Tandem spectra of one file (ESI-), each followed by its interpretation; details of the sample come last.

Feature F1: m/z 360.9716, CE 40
[78.9593,100] = O3P-|[96.9699,99] = H2O4P-|[104.0393,2]|[138.9807,7] = C2H4O5P-|[150.9810,6] = C3H4O5P-|[168.9895,2]|[198.9192,39] = H2NaO7P2-|[203.9693,3]|[216.9287,11] = H4NaO8P2-|[240.9185,3]|[258.9289,3]|[270.9406,4] = C3H6NaO9P2-|[302.2904,3]|[342.9612,7] = C6H10NaO11P2-|[360.9712,46] = C6H12NaO12P2- (precursor)
Likely formula C6H14O12P2 ([M+Na-2H]-, ion C6H12NaO12P2-). Likely class: Organooxygen compounds. Another ion of the same compound would help confirm this. Estimated probability 0.92. tR 1.1 min.

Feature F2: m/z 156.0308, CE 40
[58.0300,26] = C2H4NO-|[59.0141,4] = C2H3O2-|[70.0300,100] = C3H4NO-|[71.0139,3]|[84.0458,5] = C4H6NO-|[96.9935,38] = C4HO3-|[112.0407,32] = C5H6NO2-|[114.9345,4]
Composition C6H6NO4-; not identified further. Estimated probability 1.00. tR 1.1 min.

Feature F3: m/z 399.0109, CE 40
[78.9593,57] = O3P-|[96.9699,100] = H2O4P-|[138.9807,5] = C2H4O5P-|[150.9805,3]|[158.9259,7]|[176.9360,8]|[211.0018,4]|[229.0122,11] = C5H10O8P-|[301.0334,16] = C8H14O10P-|[399.0105,25] = C8H17O14P2- (precursor)
Likely formula C8H18O14P2 ([M-H]-, ion C8H17O14P2-). Estimated probability 0.97. tR 1.1 min.
Chance of each structure for C8H18O14P2 [M-H]-: O=C(C(O)C(O)COP(=O)(O)O)C(O)C(O)C(O)COP(=O)(O)O (in silico): 0.19; O=P(O)(O)OCC(O)C(O)C1OC(OP(=O)(O)O)C(O)C(O)C1O: 0.04; other: 0.77

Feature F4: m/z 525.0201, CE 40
[78.9593,100] = O3P-|[96.9698,5] = H2O4P-|[110.0361,10] = C4H4N3O-|[111.0089,10] = C5H3O3-|[158.9255,34]|[174.9808,6] = C5H4O5P-|[183.9575,6] = C2H4NO5P2-|[201.9679,8] = C2H6NO6P2-|[272.9582,5] = C5H7O9P2-|[384.0015,17] = C9H12N3O10P2-|[402.0112,14] = C9H14N3O11P2-|[439.1837,5]|[445.0545,6] = C11H19N4O11P2-|[507.0085,11]|[525.0204,24] = C11H20N4O14P3- (precursor)
Likely formula C11H21N4O14P3 ([M-H]-, ion C11H20N4O14P3-). Estimated probability 0.96. tR 1.1 min.
Chance of each structure for C11H21N4O14P3 [M-H]-: NCCOP(=O)(O)OP(=O)(O)OP(=O)(O)OCC1OC(n2ccc(N)nc2=O)C(O)C1O (in silico): 0.20; NCCOP(=O)(OCC1OC(n2ccc(N)nc2=O)C(O)C1O)OP(=O)(O)OP(=O)(O)O (in silico): 0.04; other: 0.76

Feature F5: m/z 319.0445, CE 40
[78.9593,57] = O3P-|[96.9699,100] = H2O4P-|[101.0245,4] = C4H5O3-|[138.9806,3]|[168.9912,2]|[199.0030,2]|[229.0121,7] = C5H10O8P-|[300.8666,8]|[319.0441,8] = C8H16O11P- (precursor)
Likely formula C8H17O11P ([M-H]-, ion C8H16O11P-). Likely class: Organooxygen compounds. Estimated probability 0.99. tR 1.2 min.
Chance of each structure for C8H17O11P [M-H]-: O=C(C(O)C(O)COP(=O)(O)O)C(O)C(O)C(O)CO (in silico): 0.09; O=P(O)(O)OC1OC(C(O)C(O)CO)C(O)C(O)C1O: 0.04; other: 0.87

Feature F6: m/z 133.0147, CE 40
[71.0141,76] = C3H3O2-|[72.9933,18] = C2HO3-|[89.0248,8] = C3H5O3-|[89.0439,2]|[115.0041,100] = C4H3O4-|[116.0076,2]|[133.0148,23] = C4H5O5- (precursor)
Composition C4H5O5-; not identified further. Likely class: Hydroxy acids and derivatives. Estimated probability 1.00. tR 1.1 min.

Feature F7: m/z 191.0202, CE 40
[57.0347,6] = C3H5O-|[67.0192,3]|[85.0298,29] = C4H5O2-|[87.0090,48] = C3H3O3-|[111.0091,100] = C5H3O3-|[129.0198,6] = C5H5O4-|[191.0204,11] = C6H7O7- (precursor)
Putatively Citric acid (C6H8O7, [M-H]-): OC(=O)CC(O)(CC(=O)O)C(=O)O. Compound class: Organic acids and derivatives / Carboxylic acids and derivatives. tR 1.1 min.

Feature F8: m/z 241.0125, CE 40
[59.0140,7] = C2H3O2-|[78.9593,100] = O3P-|[90.9340,5]|[91.9318,3]|[96.0098,5]|[96.9699,83] = H2O4P-|[101.1368,2]|[106.9194,4]|[106.9282,3]|[107.9264,2]|[138.9804,2]|[150.9807,8] = C3H4O5P-|[152.8891,2]|[160.8929,4]|[160.9400,2]|[168.9112,49]|[169.9093,25]|[170.8909,5]|[179.9026,2]|[182.0440,3]|[185.8779,34]|[186.8757,9]|[241.0126,28] = C6H10O8P- (precursor)
Likely formula C6H11O8P ([M-H]-, ion C6H10O8P-). Estimated probability 0.95. tR 1.1 min.
Chance of each structure for C6H11O8P [M-H]-: (2,3-dihydroxy-4,5-dioxohexyl) dihydrogen phosphate, CC(=O)C(=O)C(O)C(O)COP(=O)(O)O: 0.13; O=C1CC(O)C(O)C(COP(=O)(O)O)O1: 0.04; other: 0.83

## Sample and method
Organism or sample type: Mus musculus
Acquired on: Thermo Q Exactive HF hybrid Orbitrap
Genotype: Shank3b knockout
Material: anterior cingulate cortex
Sample metadata: sample source: Anterior Cingulate Cortex; treatment: KO; chromatography: Reversed phase; Thermo Hypersil GOLD aQ (100 x 2.1mm,1.9um)
Data set: Metabolic analysis of Anterior Cingulate Cortex in two Autism Spectrum Disorder mouse models
Accession: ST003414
